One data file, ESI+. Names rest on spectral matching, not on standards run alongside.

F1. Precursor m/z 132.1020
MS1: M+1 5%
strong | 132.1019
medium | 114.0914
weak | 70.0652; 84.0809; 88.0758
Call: Tentative: 4-(2-Hydroxyethyl)morpholine (C6H13NO2, [M+H]+), C1CN(CCO)CCO1, or a close isomer. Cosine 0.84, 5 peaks. RT 3.5 min. Collision energy 30.
Annotated peaks: 132.1019 precursor; 114.0914 C6H12NO+ (H2O lost); 88.0758 C4H10NO+ (C2H4O lost); 84.0809 C5H10N+ (CH4O2 lost); 70.0652 C4H8N+ (C2H6O2 lost)

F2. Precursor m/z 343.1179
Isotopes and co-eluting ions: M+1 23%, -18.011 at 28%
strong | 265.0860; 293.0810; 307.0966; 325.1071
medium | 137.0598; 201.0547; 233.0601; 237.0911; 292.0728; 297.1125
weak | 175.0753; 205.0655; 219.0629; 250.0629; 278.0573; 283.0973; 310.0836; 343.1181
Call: The ion is C19H19O6+. (p = 1.00). RT 3.6 min. Collision energy 30.
Annotated peaks: 343.1181 precursor; 325.1071 C19H17O5+ (H2O lost); 310.0836 C18H14O5+•; 307.0966 C19H15O4+ (2 H2O lost); 297.1125 C18H17O4+ (CH2O2 lost); 293.0810 C18H13O4+ (CH6O2 lost); 292.0728 C18H12O4+•; 283.0973 C17H15O4+ (C2H4O2 lost); 265.0860 C17H13O3+ (C2H6O3 lost); 250.0629 C16H10O3+•; 237.0911 C16H13O2+; 233.0601 C16H9O2+; 205.0655 C15H9O+; 201.0547 C12H9O3+; 175.0753 C11H11O2+; 137.0598 C8H9O2+

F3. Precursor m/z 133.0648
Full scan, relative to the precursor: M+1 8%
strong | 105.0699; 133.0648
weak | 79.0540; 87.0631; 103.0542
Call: The ion is C9H9O+. (p = 1.00). RT 3.9 min. Collision energy 30.
Annotated peaks: 133.0648 precursor; 105.0699 C8H9+ (CO lost); 103.0542 C8H7+ (CH2O lost); 79.0540 C6H7+ (C3H2O lost)

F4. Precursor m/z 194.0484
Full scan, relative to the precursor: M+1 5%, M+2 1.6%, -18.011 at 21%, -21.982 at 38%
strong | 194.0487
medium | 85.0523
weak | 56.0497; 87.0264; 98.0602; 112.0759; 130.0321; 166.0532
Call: Tentative composition C6H12NO4S+. Possibly formed in the source. (p = 0.66). RT 3.9 min. Collision energy 30.
Annotated peaks: 194.0487 precursor; 166.0532 C5H12NO3S+ (CO lost); 130.0321 C5H8NOS+ (CH2O2 + H2O lost); 112.0759 C6H10NO+ (H2O3S lost); 98.0602 C5H8NO+ (CH4O3S lost); 87.0264 C4H7S+; 56.0497 C3H6N+

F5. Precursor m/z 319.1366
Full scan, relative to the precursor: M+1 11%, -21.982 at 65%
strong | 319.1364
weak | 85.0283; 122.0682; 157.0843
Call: Likely formula C12H24O8 ([M+Na]+, ion C12H24NaO8+). (p = 0.99). RT 4.1 min. Collision energy 30.
Annotated peaks: 319.1364 precursor; 157.0843 C6H14NaO3+; 85.0283 C4H5O2+

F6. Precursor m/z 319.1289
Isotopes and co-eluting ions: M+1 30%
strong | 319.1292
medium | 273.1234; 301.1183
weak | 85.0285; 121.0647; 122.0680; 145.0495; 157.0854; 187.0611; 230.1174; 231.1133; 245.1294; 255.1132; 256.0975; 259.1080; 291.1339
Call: Likely formula C16H18N2O5 ([M+H]+, ion C16H19N2O5+). (p = 0.76). RT 4.3 min. Collision energy 30.
Annotated peaks: 319.1292 precursor; 301.1183 C16H17N2O4+ (H2O lost); 291.1339 C15H19N2O4+ (CO lost); 273.1234 C15H17N2O3+ (CH2O2 lost); 259.1080 C14H15N2O3+ (C2H4O2 lost); 255.1132 C15H15N2O2+ (CH2O2 + H2O lost); 245.1294 C14H17N2O2+ (C2H2O3 lost); 231.1133 C13H15N2O2+ (C3H4O3 lost); 85.0285 C4H5O2+

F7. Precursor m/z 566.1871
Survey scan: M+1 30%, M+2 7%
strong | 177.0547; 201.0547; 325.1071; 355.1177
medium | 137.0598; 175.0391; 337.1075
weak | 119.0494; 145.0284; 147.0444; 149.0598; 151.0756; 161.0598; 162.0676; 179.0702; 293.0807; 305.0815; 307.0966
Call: Likely formula C26H28O13 ([M+NH4]+, ion C26H32NO13+). (p = 0.99). RT 4.3 min. Collision energy 30.
Annotated peaks: 355.1177 C20H19O6+; 337.1075 C20H17O5+; 325.1071 C19H17O5+; 307.0966 C19H15O4+; 305.0815 C19H13O4+; 293.0807 C18H13O4+; 201.0547 C12H9O3+; 179.0702 C10H11O3+; 177.0547 C10H9O3+; 175.0391 C10H7O3+; 162.0676 C10H10O2+•; 161.0598 C10H9O2+; 151.0756 C9H11O2+; 149.0598 C9H9O2+; 147.0444 C9H7O2+; 145.0284 C9H5O2+; 137.0598 C8H9O2+; 119.0494 C8H7O+

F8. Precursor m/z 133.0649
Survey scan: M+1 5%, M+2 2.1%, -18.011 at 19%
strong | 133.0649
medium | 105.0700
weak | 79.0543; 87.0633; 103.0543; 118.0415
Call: The ion is C9H9O+. (p = 1.00). RT 4.4 min. Collision energy 30.
Annotated peaks: 133.0649 precursor; 118.0415 C8H6O+•; 105.0700 C8H9+ (CO lost); 103.0543 C8H7+ (CH2O lost); 79.0543 C6H7+ (C3H2O lost)

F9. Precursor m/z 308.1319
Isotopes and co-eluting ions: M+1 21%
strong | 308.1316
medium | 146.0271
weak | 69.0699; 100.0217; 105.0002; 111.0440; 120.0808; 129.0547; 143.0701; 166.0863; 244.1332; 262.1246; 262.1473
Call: C16H22NO3S+ fits the precursor and fragments; [M+H]+ of C16H21NO3S. Structure not assigned. RT 4.6 min. Collision energy 30.
Annotated peaks: 308.1316 precursor; 244.1332 C15H18NO2+ (CH4OS lost); 166.0863 C9H12NO2+; 146.0271 C5H8NO2S+; 143.0701 C7H11O3+; 129.0547 C6H9O3+; 120.0808 C8H10N+; 111.0440 C6H7O2+; 105.0002 C3H5O2S+; 100.0217 C4H6NS+; 69.0699 C5H9+

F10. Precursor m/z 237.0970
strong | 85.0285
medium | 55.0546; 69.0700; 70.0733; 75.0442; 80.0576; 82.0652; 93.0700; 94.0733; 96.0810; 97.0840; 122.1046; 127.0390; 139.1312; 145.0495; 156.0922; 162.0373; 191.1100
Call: The ion is C9H17O7+. Another ion of the same compound would help confirm this. (p = 0.92). RT 4.7 min. Collision energy 30.
Annotated peaks: 145.0495 C6H9O4+ (C3H8O3 lost); 127.0390 C6H7O3+; 93.0700 C7H9+; 85.0285 C4H5O2+; 75.0442 C3H7O2+; 69.0700 C5H9+; 55.0546 C4H7+

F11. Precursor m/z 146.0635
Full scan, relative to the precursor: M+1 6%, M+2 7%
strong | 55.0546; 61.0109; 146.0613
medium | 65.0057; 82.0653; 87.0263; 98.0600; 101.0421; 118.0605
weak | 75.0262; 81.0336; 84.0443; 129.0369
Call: Unknown. RT 5.1 min. Collision energy 30.

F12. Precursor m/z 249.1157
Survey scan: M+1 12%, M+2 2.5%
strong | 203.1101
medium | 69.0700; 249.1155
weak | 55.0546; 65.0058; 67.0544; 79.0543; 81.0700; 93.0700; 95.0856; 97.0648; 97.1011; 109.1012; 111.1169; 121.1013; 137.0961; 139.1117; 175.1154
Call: Likely formula C11H20O4S ([M+H]+, ion C11H21O4S+). (p = 0.89). RT 5.2 min. Collision energy 30.
Annotated peaks: 249.1155 precursor; 203.1101 C10H19O2S+ (CH2O2 lost); 175.1154 C9H19OS+ (C2H2O3 lost); 139.1117 C9H15O+; 137.0961 C9H13O+; 121.1013 C9H13+; 111.1169 C8H15+; 95.0856 C7H11+; 93.0700 C7H9+; 81.0700 C6H9+; 69.0700 C5H9+; 65.0058 CH5OS+; 55.0546 C4H7+

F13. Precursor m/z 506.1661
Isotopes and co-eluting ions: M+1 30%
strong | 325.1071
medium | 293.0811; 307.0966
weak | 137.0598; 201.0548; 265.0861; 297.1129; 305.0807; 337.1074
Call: The ion is C24H28NO11+. (p = 0.92). RT 5.2 min. Collision energy 30.
Annotated peaks: 337.1074 C20H17O5+; 325.1071 C19H17O5+; 307.0966 C19H15O4+; 293.0811 C18H13O4+; 265.0861 C17H13O3+; 201.0548 C12H9O3+; 137.0598 C8H9O2+

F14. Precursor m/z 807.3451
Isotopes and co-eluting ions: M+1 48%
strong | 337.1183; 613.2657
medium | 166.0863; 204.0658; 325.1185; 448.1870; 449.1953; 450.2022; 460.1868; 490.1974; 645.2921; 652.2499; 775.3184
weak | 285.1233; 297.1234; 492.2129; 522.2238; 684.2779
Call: Likely formula C41H50N4O13 ([M+H]+, ion C41H51N4O13+). Likely class: Tetrapyrroles and derivatives. (p = 0.99). RT 5.4 min. Collision energy 30.
Annotated peaks: 775.3184 C40H47N4O12+ (CH4O lost); 684.2779 C34H42N3O12+; 652.2499 C33H38N3O11+; 645.2921 C35H41N4O8+; 522.2238 C28H32N3O7+; 492.2129 C27H30N3O6+; 490.1974 C27H28N3O6+; 460.1868 C26H26N3O5+; 450.2022 C25H28N3O5+; 448.1870 C25H26N3O5+; 337.1183 C19H17N2O4+; 325.1185 C18H17N2O4+; 297.1234 C17H17N2O3+; 285.1233 C16H17N2O3+; 204.0658 C11H10NO3+; 166.0863 C9H12NO2+
Ranked candidates for C41H50N4O13 [M+H]+: 0.48 C=CC1=C(C)C(Cc2[nH]c(C3c4[nH]c(Cc5[nH]c(C=O)c(C)c5CCOC5OC(CO)C(O)C(O)C5O)c(C)c4C(=O)C3C(=O)OC)c(CCC(=O)O)c2C)NC1=O; 0.52 something else

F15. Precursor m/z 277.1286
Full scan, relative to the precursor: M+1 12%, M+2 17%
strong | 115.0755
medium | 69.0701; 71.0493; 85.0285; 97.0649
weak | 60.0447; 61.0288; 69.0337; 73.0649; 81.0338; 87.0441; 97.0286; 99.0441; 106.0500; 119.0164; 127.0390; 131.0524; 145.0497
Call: The ion is C12H21O7+. (p = 1.00). RT 5.9 min. Collision energy 30.
Annotated peaks: 145.0497 C6H9O4+; 127.0390 C6H7O3+; 115.0755 C6H11O2+; 99.0441 C5H7O2+; 97.0649 C6H9O+; 97.0286 C5H5O2+; 87.0441 C4H7O2+; 85.0285 C4H5O2+; 81.0338 C5H5O+; 73.0649 C4H9O+; 71.0493 C4H7O+; 69.0701 C5H9+; 69.0337 C4H5O+; 61.0288 C2H5O2+

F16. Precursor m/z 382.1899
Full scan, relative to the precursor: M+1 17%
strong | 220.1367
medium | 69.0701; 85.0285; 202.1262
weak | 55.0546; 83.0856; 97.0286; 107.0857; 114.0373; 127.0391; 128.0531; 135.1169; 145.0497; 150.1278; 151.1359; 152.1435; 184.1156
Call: Likely formula C16H31NO7S ([M+H]+, ion C16H32NO7S+). (p = 0.99). RT 5.9 min. Collision energy 30.
Annotated peaks: 220.1367 C10H22NO2S+; 202.1262 C10H20NOS+; 184.1156 C10H18NS+; 152.1435 C10H18N+; 145.0497 C6H9O4+; 127.0391 C6H7O3+; 114.0373 C5H8NS+; 85.0285 C4H5O2+; 83.0856 C6H11+; 69.0701 C5H9+; 55.0546 C4H7+

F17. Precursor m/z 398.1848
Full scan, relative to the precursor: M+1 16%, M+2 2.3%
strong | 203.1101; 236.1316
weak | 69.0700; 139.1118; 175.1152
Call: Tentative composition C16H32NO8S+. (p = 0.83). RT 5.9 min. Collision energy 30.
Annotated peaks: 236.1316 C10H22NO3S+; 203.1101 C10H19O2S+; 69.0700 C5H9+

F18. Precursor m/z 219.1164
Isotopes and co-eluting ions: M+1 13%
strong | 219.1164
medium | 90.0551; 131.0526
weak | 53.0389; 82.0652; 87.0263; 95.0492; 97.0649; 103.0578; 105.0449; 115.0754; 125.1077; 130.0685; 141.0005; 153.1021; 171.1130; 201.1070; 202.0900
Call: Likely formula C9H18N2O2S ([M+H]+, ion C9H19N2O2S+). (p = 0.89). RT 5.9 min. Collision energy 30.
Annotated peaks: 219.1164 precursor; 202.0900 C9H16NO2S+ (NH3 lost); 171.1130 C8H15N2O2+ (CH4S lost); 153.1021 C8H13N2O+ (CH6OS lost); 131.0526 C6H11OS+ (C3H8N2O lost); 130.0685 C6H12NS+ (C3H7NO2 lost); 125.1077 C7H13N2+ (C2H6O2S lost); 115.0754 C6H11O2+; 105.0449 C6H5N2+; 103.0578 C5H11S+; 97.0649 C6H9O+; 95.0492 C6H7O+; 90.0551 C3H8NO2+; 87.0263 C4H7S+; 82.0652 C5H8N+; 53.0389 C4H5+

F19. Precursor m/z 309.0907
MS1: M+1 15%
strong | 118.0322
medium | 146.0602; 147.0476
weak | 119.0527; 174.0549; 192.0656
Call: Tentative composition C14H17N2O4S+. (p = 0.58). RT 6.2 min. Collision energy 30.
Annotated peaks: 192.0656 C10H10NO3+; 174.0549 C10H8NO2+; 147.0476 C6H11O2S+; 146.0602 C9H8NO+; 119.0527 C5H11OS+; 118.0322 C4H8NOS+

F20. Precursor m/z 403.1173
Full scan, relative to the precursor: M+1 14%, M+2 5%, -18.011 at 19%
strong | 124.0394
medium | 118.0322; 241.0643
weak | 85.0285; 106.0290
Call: Tentative composition C16H23N2O8S+. Another ion of the same compound would help confirm this. (p = 0.80). RT 6.4 min. Collision energy 30.
Annotated peaks: 241.0643 C10H13N2O3S+; 124.0394 C6H6NO2+; 118.0322 C4H8NOS+; 85.0285 C4H5O2+

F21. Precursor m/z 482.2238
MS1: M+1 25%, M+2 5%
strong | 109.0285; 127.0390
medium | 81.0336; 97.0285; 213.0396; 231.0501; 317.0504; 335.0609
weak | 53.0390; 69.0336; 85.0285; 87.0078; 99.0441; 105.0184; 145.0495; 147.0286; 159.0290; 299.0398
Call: Likely formula C20H32O12 ([M+NH4]+, ion C20H36NO12+). (p = 0.99). RT 6.4 min. Collision energy 30.
Annotated peaks: 231.0501 C9H11O7+; 213.0396 C9H9O6+; 159.0290 C6H7O5+; 145.0495 C6H9O4+; 127.0390 C6H7O3+; 109.0285 C6H5O2+; 105.0184 C3H5O4+; 99.0441 C5H7O2+; 97.0285 C5H5O2+; 87.0078 C3H3O3+; 85.0285 C4H5O2+; 81.0336 C5H5O+; 69.0336 C4H5O+

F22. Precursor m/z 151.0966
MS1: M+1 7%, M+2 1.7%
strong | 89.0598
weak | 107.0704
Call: The ion is C6H15O4+. Likely class: Organooxygen compounds. (p = 1.00). RT 6.5 min. Collision energy 30.
Annotated peaks: 89.0598 C4H9O2+ (C2H6O2 lost)

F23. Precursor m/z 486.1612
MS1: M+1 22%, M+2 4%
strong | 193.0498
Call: Likely formula C21H24O12 ([M+NH4]+, ion C21H28NO12+). (p = 0.82). RT 6.6 min. Collision energy 30.
Annotated peaks: 193.0498 C10H9O4+

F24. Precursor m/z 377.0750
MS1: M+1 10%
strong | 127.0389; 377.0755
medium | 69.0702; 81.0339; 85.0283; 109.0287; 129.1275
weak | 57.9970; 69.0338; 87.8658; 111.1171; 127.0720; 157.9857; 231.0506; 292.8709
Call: Likely formula C15H18N2O7 ([M+K]+, ion C15H18KN2O7+). Another ion of the same compound would help confirm this. (p = 0.92). RT 6.7 min. Collision energy 30.
Annotated peaks: 377.0755 precursor; 231.0506 C9H11O7+; 157.9857 C3H5KNO4+; 127.0389 C6H7O3+; 111.1171 C8H15+; 109.0287 C6H5O2+; 85.0283 C4H5O2+; 81.0339 C5H5O+; 69.0702 C5H9+; 69.0338 C4H5O+

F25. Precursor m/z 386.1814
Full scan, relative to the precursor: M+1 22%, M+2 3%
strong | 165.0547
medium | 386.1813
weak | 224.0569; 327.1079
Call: Likely formula C18H28NO8 ([M]+, ion C18H28NO8+). (p = 0.96). RT 6.7 min. Collision energy 30.
Annotated peaks: 386.1813 precursor; 165.0547 C9H9O3+
Ranked candidates for C18H28NO8 [M]+: 0.17 C[N+](C)(C)CCOC(=O)c1ccc(OC2OC(CO)C(O)C(O)C2O)cc1 (in silico); 0.04 C[N+](C)(C)CCOC(=O)c1ccccc1OC1OC(CO)C(O)C(O)C1O (in silico); 0.79 something else

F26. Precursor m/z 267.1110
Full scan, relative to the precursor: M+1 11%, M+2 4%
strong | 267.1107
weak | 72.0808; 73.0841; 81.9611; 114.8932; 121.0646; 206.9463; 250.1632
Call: The ion is C11H20KN2O3+. Another ion of the same compound would help confirm this. (p = 0.97). RT 7.1 min. Collision energy 30.
Annotated peaks: 267.1107 precursor; 121.0646 C8H9O+; 72.0808 C4H10N+

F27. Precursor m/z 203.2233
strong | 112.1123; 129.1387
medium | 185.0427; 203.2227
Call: The ion is C10H27N4+. Likely class: Organonitrogen compounds. (p = 0.99). RT 7.5 min. Collision energy 30.
Annotated peaks: 203.2227 precursor; 129.1387 C7H17N2+ (C3H10N2 lost)
Ranked candidates for C10H26N4 [M+H]+: 0.20 Spermine, NCCCNCCCCNCCCN; 0.03 Thermospermine, NCCCCNCCCNCCCN; 0.77 something else

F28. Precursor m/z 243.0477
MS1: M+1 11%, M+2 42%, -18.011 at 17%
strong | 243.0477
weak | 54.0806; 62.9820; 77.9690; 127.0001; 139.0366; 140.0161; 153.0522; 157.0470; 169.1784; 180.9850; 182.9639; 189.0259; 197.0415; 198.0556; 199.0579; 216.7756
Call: Likely formula C8H12O7 ([M+Na]+, ion C8H12NaO7+). (p = 0.95). RT 7.6 min. Collision energy 30.
Annotated peaks: 243.0477 precursor; 199.0579 C7H12NaO5+ (CO2 lost); 197.0415 C7H10NaO5+ (CH2O2 lost); 157.0470 C5H10NaO4+ (C3H2O3 lost); 153.0522 C6H10NaO3+ (C2H2O4 lost); 139.0366 C5H8NaO3+; 127.0001 C3H4NaO4+

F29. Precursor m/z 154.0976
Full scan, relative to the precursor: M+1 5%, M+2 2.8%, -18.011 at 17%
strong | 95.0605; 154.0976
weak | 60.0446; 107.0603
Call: Likely formula C7H11N3O ([M+H]+, ion C7H12N3O+). (p = 0.95). RT 7.7 min. Collision energy 30.
Annotated peaks: 154.0976 precursor; 95.0605 C5H7N2+ (C2H5NO lost); 60.0446 C2H6NO+ (C5H6N2 lost)
Ranked candidates for C7H11N3O [M+H]+: 0.38 4,5,6,7-tetrahydro-3H-imidazo[4,5-c]pyridin-6-ylmethanol, OCC1Cc2nc[nH]c2CN1; 0.07 OCN1CCc2nc[nH]c2C1 (in silico); 0.55 something else

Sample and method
Source: Arabidopsis thaliana
Instrument: Thermo Q Exactive HF hybrid Orbitrap
Method: HILIC amide, positive mode
Material: plant tissue
Data set: Arabidopsis Nit1 knockout metabolomics
